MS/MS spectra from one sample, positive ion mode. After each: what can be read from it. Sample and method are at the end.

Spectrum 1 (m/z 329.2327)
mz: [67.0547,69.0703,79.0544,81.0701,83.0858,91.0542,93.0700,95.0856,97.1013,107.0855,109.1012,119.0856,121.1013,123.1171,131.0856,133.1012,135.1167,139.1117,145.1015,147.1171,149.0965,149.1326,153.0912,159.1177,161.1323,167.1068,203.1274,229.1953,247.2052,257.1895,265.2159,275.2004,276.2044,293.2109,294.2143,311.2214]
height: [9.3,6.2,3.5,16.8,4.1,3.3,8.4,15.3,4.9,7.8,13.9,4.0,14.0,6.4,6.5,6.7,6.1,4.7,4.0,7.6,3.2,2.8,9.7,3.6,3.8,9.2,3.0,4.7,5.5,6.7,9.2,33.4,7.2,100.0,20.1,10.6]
annotation: ["C5H7+","C5H9+",null,"C6H9+","C6H11+",null,"C7H9+","C7H11+","C7H13+","C8H11+","C8H13+","C9H11+","C9H13+","C9H15+","C10H11+","C10H13+","C10H15+","C9H15O+","C11H13+","C11H15+",null,null,"C9H13O2+",null,null,"C10H15O2+",null,"C17H25+","C17H27O+","C18H25O+","C17H29O2+","C18H27O2+",null,"C18H29O3+",null,"C18H31O4+"]
-> The ion is C18H33O5+. Likely class: Fatty Acyls. Estimated probability 1.00. Retention 4.6 min.

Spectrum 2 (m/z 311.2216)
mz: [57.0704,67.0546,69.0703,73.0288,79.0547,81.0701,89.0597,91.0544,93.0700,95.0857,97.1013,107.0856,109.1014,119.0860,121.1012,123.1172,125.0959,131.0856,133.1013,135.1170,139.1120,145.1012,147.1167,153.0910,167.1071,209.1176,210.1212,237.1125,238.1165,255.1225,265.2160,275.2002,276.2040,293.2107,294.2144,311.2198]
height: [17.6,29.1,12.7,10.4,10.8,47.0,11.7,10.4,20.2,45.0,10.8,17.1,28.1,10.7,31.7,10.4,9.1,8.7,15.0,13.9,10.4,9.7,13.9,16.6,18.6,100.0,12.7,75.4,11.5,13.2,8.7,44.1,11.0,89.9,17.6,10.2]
annotation: ["C4H9+","C5H7+","C5H9+","C3H5O2+","C6H7+","C6H9+",null,"C7H7+","C7H9+","C7H11+","C7H13+","C8H11+","C8H13+","C9H11+","C9H13+","C9H15+","C8H13O+","C10H11+","C10H13+","C10H15+","C9H15O+","C11H13+","C11H15+","C9H13O2+","C10H15O2+","C12H17O3+",null,null,null,null,"C17H29O2+","C18H27O2+",null,"C18H29O3+",null,"C18H31O4+ (precursor)"]
-> The ion is C18H31O4+. Estimated probability 1.00. Retention 4.6 min.

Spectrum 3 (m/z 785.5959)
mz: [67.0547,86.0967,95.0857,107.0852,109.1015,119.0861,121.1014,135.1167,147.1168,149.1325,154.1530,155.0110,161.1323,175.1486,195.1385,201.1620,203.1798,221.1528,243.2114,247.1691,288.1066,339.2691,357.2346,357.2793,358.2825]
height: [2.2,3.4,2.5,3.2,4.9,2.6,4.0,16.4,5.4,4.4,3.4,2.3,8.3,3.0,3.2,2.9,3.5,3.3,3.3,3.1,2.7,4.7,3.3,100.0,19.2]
annotation: [null,null,null,null,"C8H13+",null,"C9H13+","C10H15+","C11H15+","C11H17+",null,null,"C12H17+",null,null,null,null,null,null,null,null,"C24H35O+",null,"C24H37O2+",null]
-> The ion is C48H81O8+. Estimated probability 1.00. Retention 4.6 min.
Ranked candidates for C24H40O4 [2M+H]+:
Hyodeoxycholic acid, CC(CCC(=O)O)C1CCC2C3CC(O)C4CC(O)CCC4(C)C3CCC12C, p=0.30
ChenoDeoxyCholic acid, CC(CCC(=O)O)C1CCC2C3C(O)CC4CC(O)CCC4(C)C3CCC12C, p=0.12
CC(CCC(=O)O)C1CCC2C3CCC4CC(O)CCC4(C)C3C(O)CC12C, p=0.04
other, p=0.54

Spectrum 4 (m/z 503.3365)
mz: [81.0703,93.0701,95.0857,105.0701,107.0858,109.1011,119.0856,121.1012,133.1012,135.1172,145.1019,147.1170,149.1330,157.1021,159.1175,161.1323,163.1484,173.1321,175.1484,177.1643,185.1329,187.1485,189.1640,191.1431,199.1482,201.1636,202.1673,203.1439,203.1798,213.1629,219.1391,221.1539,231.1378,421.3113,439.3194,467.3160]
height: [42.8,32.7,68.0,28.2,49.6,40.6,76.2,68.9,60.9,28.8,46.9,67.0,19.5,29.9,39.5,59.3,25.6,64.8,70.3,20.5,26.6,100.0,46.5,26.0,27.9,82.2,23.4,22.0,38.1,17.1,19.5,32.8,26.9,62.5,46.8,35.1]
annotation: ["C6H9+","C7H9+","C7H11+","C8H9+","C8H11+","C8H13+","C9H11+","C9H13+","C10H13+","C10H15+","C11H13+","C11H15+","C11H17+","C12H13+","C12H15+","C12H17+","C12H19+","C13H17+","C13H19+","C13H21+","C14H17+","C14H19+","C14H21+",null,"C15H19+","C15H21+",null,null,null,"C16H21+","C14H19O2+","C14H21O2+",null,"C29H41O2+","C29H43O3+","C30H43O4+"]
-> [M+H]+ of ilexgeninA (C30H46O6); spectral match. CC1CCC2(C(=O)O)CCC3(C)C(=CCC4C5(C)CCC(O)C(C)(C(=O)O)C5CCC43C)C2C1(C)O. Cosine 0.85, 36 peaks. Retention 4.6 min.

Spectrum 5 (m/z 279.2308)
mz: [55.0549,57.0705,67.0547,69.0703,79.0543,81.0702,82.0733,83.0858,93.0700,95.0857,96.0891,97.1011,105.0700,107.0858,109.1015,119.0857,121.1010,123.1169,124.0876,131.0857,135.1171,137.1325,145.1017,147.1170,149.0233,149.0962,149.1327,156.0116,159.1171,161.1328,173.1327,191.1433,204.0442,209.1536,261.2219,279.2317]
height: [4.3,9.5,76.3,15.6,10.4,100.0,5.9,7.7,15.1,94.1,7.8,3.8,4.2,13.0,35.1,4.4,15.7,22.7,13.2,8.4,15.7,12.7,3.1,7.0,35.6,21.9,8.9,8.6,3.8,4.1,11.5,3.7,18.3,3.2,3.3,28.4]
annotation: ["C4H7+","C4H9+","C5H7+","C5H9+","C6H7+","C6H9+",null,"C6H11+","C7H9+","C7H11+",null,null,"C8H9+","C8H11+","C8H13+","C9H11+","C9H13+","C9H15+",null,"C10H11+","C10H15+","C10H17+",null,"C11H15+",null,"C10H13O+","C11H17+",null,null,"C12H17+",null,null,null,null,null,"C18H31O2+ (precursor)"]
-> The ion is C18H31O2+. Likely class: Fatty Acyls. Estimated probability 1.00. Retention 4.6 min.

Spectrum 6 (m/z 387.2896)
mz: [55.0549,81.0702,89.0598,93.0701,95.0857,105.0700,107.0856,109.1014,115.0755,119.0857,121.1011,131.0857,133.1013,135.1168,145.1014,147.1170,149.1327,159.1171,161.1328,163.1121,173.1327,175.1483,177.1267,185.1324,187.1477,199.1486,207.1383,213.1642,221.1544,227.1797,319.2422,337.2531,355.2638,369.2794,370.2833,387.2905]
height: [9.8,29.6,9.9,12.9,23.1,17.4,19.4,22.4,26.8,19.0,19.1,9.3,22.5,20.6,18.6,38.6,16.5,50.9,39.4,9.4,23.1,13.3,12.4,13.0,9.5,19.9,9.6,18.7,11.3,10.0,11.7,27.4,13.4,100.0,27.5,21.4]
annotation: ["C4H7+","C6H9+",null,"C7H9+","C7H11+","C8H9+","C8H11+","C8H13+","C6H11O2+","C9H11+","C9H13+","C10H11+","C10H13+","C10H15+","C11H13+","C11H15+","C11H17+","C12H15+","C12H17+","C11H15O+","C13H17+","C13H19+","C12H17O+","C14H17+","C14H19+","C15H19+","C13H19O2+","C16H21+","C14H21O2+","C17H23+","C24H31+","C24H33O+","C24H35O2+","C25H37O2+",null,"C25H39O3+ (precursor)"]
-> The ion is C25H39O3+. Estimated probability 1.00. Retention 4.6 min.

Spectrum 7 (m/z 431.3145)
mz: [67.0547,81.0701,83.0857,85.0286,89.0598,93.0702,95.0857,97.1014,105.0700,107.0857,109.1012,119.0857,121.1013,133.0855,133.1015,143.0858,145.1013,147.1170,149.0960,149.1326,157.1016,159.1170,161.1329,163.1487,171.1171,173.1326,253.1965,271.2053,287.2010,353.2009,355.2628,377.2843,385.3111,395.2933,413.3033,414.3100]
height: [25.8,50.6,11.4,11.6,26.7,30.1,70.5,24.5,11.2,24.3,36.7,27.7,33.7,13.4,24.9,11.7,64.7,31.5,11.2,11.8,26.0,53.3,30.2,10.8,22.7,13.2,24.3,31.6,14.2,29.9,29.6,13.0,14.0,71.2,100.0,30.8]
annotation: ["C5H7+","C6H9+","C6H11+",null,null,"C7H9+","C7H11+",null,"C8H9+","C8H11+","C8H13+","C9H11+","C9H13+",null,"C10H13+","C11H11+","C11H13+","C11H15+","C10H13O+","C11H17+","C12H13+","C12H15+","C12H17+","C12H19+","C13H15+","C13H17+",null,"C19H27O+",null,null,null,"C27H37O+",null,"C27H39O2+","C27H41O3+",null]
-> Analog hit: Deoxycholic acid | CC(CCC(=O)O)C1CCC2C3CCC4CC(O)CCC4(C)C3CC(O)C12C | [M+H-H2O]+ | delta +56.0262 | +C3H4O. (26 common, 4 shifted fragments) That gives C27H43O4+. The scaffold is a hypothesis. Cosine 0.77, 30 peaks. Retention 4.6 min.

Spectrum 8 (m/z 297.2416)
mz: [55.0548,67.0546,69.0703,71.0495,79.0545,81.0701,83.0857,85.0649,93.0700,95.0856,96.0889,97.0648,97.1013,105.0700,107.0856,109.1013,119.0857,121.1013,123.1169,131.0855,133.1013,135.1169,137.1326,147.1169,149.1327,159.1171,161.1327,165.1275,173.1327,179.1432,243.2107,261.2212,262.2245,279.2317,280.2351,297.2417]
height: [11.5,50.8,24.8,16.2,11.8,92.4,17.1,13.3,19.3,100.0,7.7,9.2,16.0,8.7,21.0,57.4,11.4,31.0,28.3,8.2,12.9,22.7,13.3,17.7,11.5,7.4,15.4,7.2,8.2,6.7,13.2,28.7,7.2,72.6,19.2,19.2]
annotation: ["C4H7+","C5H7+","C5H9+","C4H7O+","C6H7+","C6H9+","C6H11+","C5H9O+","C7H9+","C7H11+",null,"C6H9O+","C7H13+","C8H9+","C8H11+","C8H13+","C9H11+","C9H13+","C9H15+","C10H11+","C10H13+","C10H15+","C10H17+","C11H15+","C11H17+","C12H15+","C12H17+","C11H17O+",null,"C12H19O+","C18H27+","C18H29O+",null,"C18H31O2+",null,"C18H33O3+ (precursor)"]
-> The ion is C18H33O3+. Estimated probability 1.00. Retention 4.6 min.

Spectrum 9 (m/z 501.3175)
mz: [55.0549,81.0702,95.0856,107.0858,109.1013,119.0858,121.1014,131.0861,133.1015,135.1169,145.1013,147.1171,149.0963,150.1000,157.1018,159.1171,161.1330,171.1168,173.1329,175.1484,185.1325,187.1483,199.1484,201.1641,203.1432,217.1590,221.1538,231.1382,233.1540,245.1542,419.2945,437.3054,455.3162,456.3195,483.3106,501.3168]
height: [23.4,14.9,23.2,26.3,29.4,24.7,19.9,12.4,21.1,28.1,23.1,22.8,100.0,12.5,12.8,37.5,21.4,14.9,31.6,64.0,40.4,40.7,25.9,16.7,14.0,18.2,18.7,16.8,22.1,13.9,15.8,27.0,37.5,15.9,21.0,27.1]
annotation: ["C4H7+","C6H9+","C7H11+","C8H11+","C8H13+","C9H11+","C9H13+","C10H11+","C10H13+","C10H15+","C11H13+","C11H15+","C10H13O+",null,"C12H13+","C12H15+","C12H17+","C13H15+","C13H17+","C13H19+","C14H17+","C14H19+","C15H19+","C15H21+","C14H19O+","C15H21O+","C14H21O2+","C15H19O2+","C15H21O2+","C16H21O2+","C29H39O2+","C29H41O3+","C29H43O4+",null,"C30H43O5+","C30H45O6+ (precursor)"]
-> Likely formula C30H44O6 ([M+H]+, ion C30H45O6+). Estimated probability 0.97. Retention 4.7 min.
Ranked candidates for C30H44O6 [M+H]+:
Diospyric acid a, C=C1CCC2(C(=O)O)CCC3(C)C(=CCC4C5(C)CCC(O)C(C)(C(=O)O)C5CCC43C)C2C1(C)O, p=0.08
CC1=C(C)C2C3=CCC4C5(C)CC(O)C(O)C(C)(C(=O)O)C5CCC4(C)C3(C)CCC2C(C(=O)O)C1, p=0.04
CC1CC(=O)C2(C)CCC3(C)C(=C(O)C(=O)C4C5(C)CCC(O)C(C)(C(=O)O)C5CCC43C)C2C1C, p=0.04
CC1(C)C=C2C3=CCC4C5(C)CC(O)C(O)C(C)(C(=O)O)C5CCC4(C)C3(C)CCC2(C(=O)O)CC1, p=0.03
other, p=0.81

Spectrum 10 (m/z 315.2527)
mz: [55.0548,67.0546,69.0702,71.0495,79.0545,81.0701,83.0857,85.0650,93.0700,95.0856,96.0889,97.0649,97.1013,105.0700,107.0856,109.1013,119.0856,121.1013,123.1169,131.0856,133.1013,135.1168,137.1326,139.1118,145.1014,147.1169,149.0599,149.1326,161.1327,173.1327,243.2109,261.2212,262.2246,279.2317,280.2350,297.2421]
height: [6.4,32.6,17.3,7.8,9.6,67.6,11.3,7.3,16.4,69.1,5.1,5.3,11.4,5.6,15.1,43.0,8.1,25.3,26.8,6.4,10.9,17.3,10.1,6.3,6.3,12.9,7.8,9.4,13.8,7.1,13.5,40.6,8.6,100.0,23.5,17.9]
annotation: ["C4H7+","C5H7+","C5H9+","C4H7O+","C6H7+","C6H9+","C6H11+","C5H9O+","C7H9+","C7H11+",null,"C6H9O+","C7H13+","C8H9+","C8H11+","C8H13+","C9H11+","C9H13+","C9H15+","C10H11+","C10H13+","C10H15+","C10H17+","C9H15O+","C11H13+","C11H15+",null,"C11H17+","C12H17+","C13H17+","C18H27+","C18H29O+",null,"C18H31O2+",null,"C18H33O3+"]
-> Likely formula C18H34O4 ([M+H]+, ion C18H35O4+). Estimated probability 0.80. Retention 4.7 min.
Ranked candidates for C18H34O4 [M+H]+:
18-hydroxy-(9,10)-epoxy-octadecanoate, O=C(O)CCCCCCCC1OC1CCCCCCCCO, p=0.10
other, p=0.90

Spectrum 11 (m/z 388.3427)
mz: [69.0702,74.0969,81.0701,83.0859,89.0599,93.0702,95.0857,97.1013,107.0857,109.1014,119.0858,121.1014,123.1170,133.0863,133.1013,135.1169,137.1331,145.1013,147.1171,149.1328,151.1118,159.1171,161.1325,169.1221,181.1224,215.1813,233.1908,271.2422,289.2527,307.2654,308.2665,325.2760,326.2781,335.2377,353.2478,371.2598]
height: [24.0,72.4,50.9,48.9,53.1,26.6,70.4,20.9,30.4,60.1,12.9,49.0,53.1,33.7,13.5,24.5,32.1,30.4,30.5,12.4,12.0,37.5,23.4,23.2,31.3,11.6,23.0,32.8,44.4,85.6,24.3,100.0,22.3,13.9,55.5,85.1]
annotation: ["C5H9+",null,"C6H9+","C6H11+",null,"C7H9+","C7H11+","C7H13+","C8H11+","C8H13+","C9H11+","C9H13+","C9H15+",null,"C10H13+","C10H15+","C10H17+","C11H13+","C11H15+","C11H17+","C10H15O+","C12H15+","C12H17+","C10H17O2+","C11H17O2+",null,null,"C20H31+","C20H33O+","C20H35O2+",null,"C20H37O3+",null,null,null,null]
-> The ion is C22H46NO4+. Estimated probability 0.91. Retention 4.7 min.

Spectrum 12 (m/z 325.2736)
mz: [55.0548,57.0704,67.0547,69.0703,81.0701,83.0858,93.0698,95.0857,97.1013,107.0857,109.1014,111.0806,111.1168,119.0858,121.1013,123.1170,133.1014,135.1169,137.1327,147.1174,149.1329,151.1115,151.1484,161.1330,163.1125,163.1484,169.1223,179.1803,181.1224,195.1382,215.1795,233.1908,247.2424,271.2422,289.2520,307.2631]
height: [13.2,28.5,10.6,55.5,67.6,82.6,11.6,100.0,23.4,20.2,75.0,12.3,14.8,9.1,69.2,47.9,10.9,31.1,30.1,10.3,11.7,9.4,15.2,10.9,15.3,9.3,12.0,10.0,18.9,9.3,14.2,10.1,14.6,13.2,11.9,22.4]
annotation: ["C4H7+","C4H9+","C5H7+","C5H9+","C6H9+","C6H11+","C7H9+","C7H11+","C7H13+","C8H11+","C8H13+","C7H11O+","C8H15+",null,"C9H13+","C9H15+",null,"C10H15+","C10H17+",null,"C11H17+","C10H15O+","C11H19+",null,"C11H15O+","C12H19+","C10H17O2+",null,"C11H17O2+","C12H19O2+",null,null,null,null,"C20H33O+","C20H35O2+"]
-> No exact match. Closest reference: FA 16:1 ([M+H]+ 255.2319), shifted by +70.0419 (+C4H6O). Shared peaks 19, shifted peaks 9. So [M+H]+ of C20H36O3. Treat the relationship as a lead only. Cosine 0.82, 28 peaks. Co-elutes with scan 11, which gives this ion as a fragment: possibly formed in the source. Retention 4.7 min.

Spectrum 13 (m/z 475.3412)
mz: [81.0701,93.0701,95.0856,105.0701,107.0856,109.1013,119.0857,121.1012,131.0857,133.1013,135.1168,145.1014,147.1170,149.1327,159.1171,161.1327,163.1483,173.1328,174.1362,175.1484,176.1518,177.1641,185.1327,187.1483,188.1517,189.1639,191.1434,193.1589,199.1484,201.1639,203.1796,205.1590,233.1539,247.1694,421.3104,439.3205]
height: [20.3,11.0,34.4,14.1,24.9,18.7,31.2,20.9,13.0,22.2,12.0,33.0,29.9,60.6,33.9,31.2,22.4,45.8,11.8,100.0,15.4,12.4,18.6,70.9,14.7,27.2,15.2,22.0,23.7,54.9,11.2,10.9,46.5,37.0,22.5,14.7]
annotation: ["C6H9+","C7H9+","C7H11+","C8H9+","C8H11+","C8H13+","C9H11+","C9H13+","C10H11+","C10H13+","C10H15+","C11H13+","C11H15+","C11H17+","C12H15+","C12H17+","C12H19+","C13H17+",null,"C13H19+",null,"C13H21+","C14H17+","C14H19+",null,"C14H21+","C13H19O+","C13H21O+","C15H19+","C15H21+",null,null,null,"C16H23O2+","C29H41O2+","C29H43O3+"]
-> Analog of ilexgeninA (CC1CCC2(C(=O)O)CCC3(C)C(=CCC4C5(C)CCC(O)C(C)(C(=O)O)C5CCC43C)C2C1(C)O); mass difference -27.9949, -CO. 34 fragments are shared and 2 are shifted. That gives C29H46O5 ([M+H]+). The link is tentative. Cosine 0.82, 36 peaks. Retention 4.7 min.

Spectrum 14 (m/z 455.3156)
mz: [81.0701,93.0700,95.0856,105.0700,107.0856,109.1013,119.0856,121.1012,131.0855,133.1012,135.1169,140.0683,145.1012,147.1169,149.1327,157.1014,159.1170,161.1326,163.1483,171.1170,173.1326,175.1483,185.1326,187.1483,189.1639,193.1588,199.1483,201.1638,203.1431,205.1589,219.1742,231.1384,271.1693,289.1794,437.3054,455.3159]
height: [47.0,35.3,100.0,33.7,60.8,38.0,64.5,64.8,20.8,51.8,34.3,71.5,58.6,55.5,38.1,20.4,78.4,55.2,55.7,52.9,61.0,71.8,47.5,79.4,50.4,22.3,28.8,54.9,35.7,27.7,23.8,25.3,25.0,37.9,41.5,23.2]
annotation: ["C6H9+","C7H9+","C7H11+","C8H9+","C8H11+","C8H13+","C9H11+","C9H13+","C10H11+","C10H13+","C10H15+",null,"C11H13+","C11H15+","C11H17+","C12H13+","C12H15+","C12H17+","C12H19+","C13H15+","C13H17+","C13H19+","C14H17+","C14H19+","C14H21+","C13H21O+","C15H19+","C15H21+","C14H19O+","C14H21O+","C15H23O+","C15H19O2+","C18H23O2+","C18H25O3+","C29H41O3+","C29H43O4+ (precursor)"]
-> The ion is C29H43O4+. Estimated probability 1.00. Co-elutes with scan 9, which gives this ion as a fragment: possibly formed in the source. Retention 4.7 min.

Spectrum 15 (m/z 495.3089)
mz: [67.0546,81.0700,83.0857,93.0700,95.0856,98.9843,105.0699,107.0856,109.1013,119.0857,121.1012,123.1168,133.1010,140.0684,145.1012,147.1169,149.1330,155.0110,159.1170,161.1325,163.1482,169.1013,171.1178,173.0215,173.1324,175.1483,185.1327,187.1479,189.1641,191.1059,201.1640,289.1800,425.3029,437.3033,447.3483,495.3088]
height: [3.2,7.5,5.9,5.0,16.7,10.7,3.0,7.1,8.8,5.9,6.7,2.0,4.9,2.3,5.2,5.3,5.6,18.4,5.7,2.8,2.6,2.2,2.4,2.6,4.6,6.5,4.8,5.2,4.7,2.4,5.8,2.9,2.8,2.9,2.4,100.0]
annotation: ["C5H7+","C6H9+","C6H11+","C7H9+","C7H11+",null,"C8H9+","C8H11+","C8H13+","C9H11+","C9H13+","C9H15+","C10H13+",null,"C11H13+","C11H15+","C11H17+",null,"C12H15+","C12H17+","C12H19+","C13H13+","C13H15+","C8H6NaO3+","C13H17+","C13H19+","C14H17+","C14H19+","C14H21+",null,"C15H21+",null,null,null,null,"C29H44NaO5+ (precursor)"]
-> Likely formula C29H44O5 ([M+Na]+, ion C29H44NaO5+). Another ion of the same compound would help confirm this. Estimated probability 0.91. Retention 4.7 min.

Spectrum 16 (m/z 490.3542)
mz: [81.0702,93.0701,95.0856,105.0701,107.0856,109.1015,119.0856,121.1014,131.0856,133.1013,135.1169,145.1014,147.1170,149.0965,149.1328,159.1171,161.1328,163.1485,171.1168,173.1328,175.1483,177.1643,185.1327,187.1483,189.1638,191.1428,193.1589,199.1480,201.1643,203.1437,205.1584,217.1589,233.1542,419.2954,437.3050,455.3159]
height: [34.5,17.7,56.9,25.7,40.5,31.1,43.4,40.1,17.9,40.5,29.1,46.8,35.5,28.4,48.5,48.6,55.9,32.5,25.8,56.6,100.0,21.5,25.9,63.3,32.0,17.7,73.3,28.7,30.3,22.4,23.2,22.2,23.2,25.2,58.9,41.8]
annotation: ["C6H9+","C7H9+","C7H11+","C8H9+","C8H11+","C8H13+","C9H11+","C9H13+","C10H11+","C10H13+","C10H15+","C11H13+","C11H15+","C10H13O+","C11H17+","C12H15+","C12H17+","C12H19+","C13H15+","C13H17+","C13H19+","C13H21+","C14H17+","C14H19+","C14H21+","C13H19O+","C13H21O+","C15H19+","C15H21+","C14H19O+","C14H21O+","C15H21O+","C15H21O2+","C29H39O2+","C29H41O3+","C29H43O4+"]
-> Likely formula C29H44O5 ([M+NH4]+, ion C29H48NO5+). Estimated probability 0.97. Retention 4.7 min.

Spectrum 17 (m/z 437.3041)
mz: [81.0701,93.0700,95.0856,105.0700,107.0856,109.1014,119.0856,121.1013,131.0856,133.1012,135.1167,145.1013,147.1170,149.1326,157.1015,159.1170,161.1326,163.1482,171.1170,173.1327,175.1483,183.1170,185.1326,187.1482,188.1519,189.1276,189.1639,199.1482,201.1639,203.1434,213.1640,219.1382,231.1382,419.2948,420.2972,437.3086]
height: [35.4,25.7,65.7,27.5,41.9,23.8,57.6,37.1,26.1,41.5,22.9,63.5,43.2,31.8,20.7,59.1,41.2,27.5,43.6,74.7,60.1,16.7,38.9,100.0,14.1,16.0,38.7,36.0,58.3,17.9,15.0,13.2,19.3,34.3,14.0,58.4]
annotation: ["C6H9+","C7H9+","C7H11+","C8H9+","C8H11+","C8H13+","C9H11+","C9H13+","C10H11+","C10H13+","C10H15+","C11H13+","C11H15+","C11H17+","C12H13+","C12H15+","C12H17+","C12H19+","C13H15+","C13H17+","C13H19+","C14H15+","C14H17+","C14H19+",null,"C13H17O+","C14H21+","C15H19+","C15H21+","C14H19O+","C16H21+","C14H19O2+","C15H19O2+","C29H39O2+",null,"C29H41O3+ (precursor)"]
-> The ion is C29H41O3+. Estimated probability 1.00. Retention 4.7 min.

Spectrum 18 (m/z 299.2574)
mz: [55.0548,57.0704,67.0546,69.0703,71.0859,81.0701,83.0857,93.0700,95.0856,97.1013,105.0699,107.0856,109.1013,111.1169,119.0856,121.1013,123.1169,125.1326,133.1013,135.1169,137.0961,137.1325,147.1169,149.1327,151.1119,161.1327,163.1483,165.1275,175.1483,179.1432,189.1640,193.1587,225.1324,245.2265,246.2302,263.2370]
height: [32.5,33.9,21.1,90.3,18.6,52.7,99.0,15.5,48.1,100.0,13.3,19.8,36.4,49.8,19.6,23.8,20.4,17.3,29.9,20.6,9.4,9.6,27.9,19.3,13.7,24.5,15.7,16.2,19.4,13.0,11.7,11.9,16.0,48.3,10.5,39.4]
annotation: ["C4H7+","C4H9+","C5H7+","C5H9+","C5H11+","C6H9+","C6H11+","C7H9+","C7H11+","C7H13+","C8H9+","C8H11+","C8H13+","C8H15+","C9H11+","C9H13+","C9H15+","C9H17+","C10H13+","C10H15+","C9H13O+","C10H17+","C11H15+","C11H17+","C10H15O+","C12H17+","C12H19+",null,null,null,null,null,null,"C18H29+",null,"C18H31O+"]
-> The ion is C18H35O3+. Estimated probability 1.00. Retention 4.7 min.

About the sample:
Organism or sample type: Mus musculus
Mass spectrometer: QExactive
Preparation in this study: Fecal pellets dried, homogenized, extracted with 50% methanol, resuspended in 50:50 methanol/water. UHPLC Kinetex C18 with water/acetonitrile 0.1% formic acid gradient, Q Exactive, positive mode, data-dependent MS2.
Run details: time: 1 week; strain: DBA/2J; material: feces
Dataset: Mouse Paroxetine administration
MassIVE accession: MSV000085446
